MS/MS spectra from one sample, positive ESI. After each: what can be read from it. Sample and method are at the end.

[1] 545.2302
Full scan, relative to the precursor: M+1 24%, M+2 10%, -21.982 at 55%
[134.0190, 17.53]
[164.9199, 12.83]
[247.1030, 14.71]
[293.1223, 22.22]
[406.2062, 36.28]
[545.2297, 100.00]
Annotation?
No annotation. Elutes at 8.5 min. Collision energy 50.

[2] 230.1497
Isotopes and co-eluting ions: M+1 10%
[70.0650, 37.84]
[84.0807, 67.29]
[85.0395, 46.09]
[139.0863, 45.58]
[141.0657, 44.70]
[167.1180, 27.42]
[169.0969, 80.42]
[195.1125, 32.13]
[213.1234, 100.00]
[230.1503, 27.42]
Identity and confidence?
Ion C10H20N3O3+, likely [M+H]+ of C10H19N3O3; structure open. Elutes at 8.4 min. Collision energy 50.
Peaks:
  70.0650 C4H8N+
  84.0807 C5H10N+
  85.0395 C3H5N2O+
  139.0863 C7H11N2O+ (C3H9NO2 lost)
  141.0657 C6H9N2O2+ (C4H11NO lost)
  167.1180 C9H15N2O+ (CH5NO2 lost)
  169.0969 C8H13N2O2+ (C2H7NO lost)
  195.1125 C10H15N2O2+ (H2O + NH3 lost)
  213.1234 C10H17N2O3+ (NH3 lost)
  230.1503 C10H20N3O3+ (precursor)
Structure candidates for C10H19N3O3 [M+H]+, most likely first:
  CC(O)C1NC(=O)C(CCCCN)NC1=O (in silico) 0.13
  something else 0.87

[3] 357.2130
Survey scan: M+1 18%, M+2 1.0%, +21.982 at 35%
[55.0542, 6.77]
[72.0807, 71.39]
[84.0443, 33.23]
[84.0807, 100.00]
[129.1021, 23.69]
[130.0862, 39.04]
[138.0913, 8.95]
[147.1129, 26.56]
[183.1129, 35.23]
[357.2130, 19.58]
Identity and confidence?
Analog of PyroGlu-Pro-Lys (NCCCCC(NC(=O)C1CCCN1C(=O)C1CCC(=O)N1)C(=O)O); mass difference +2.0157, +H2. So [M+H]+ of C16H28N4O5. Most simply two more hydrogens (a reduced form), position undetermined. The link is tentative. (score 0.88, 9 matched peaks). Elutes at 8.5 min. Collision energy 50.
Peaks:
  72.0807 C4H10N+
  84.0443 C4H6NO+
  84.0807 C5H10N+
  129.1021 C6H13N2O+
  130.0862 C6H12NO2+
  147.1129 C6H15N2O2+
  183.1129 C9H15N2O2+
  357.2130 C16H29N4O5+ (precursor)

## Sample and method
Species: Escherichia coli
MS platform: Thermo Orbitrap Exploris 240
Strain: clinical isolate
Dose: 4x MIC
Material: culture supernatant
Time: 2 h
Study: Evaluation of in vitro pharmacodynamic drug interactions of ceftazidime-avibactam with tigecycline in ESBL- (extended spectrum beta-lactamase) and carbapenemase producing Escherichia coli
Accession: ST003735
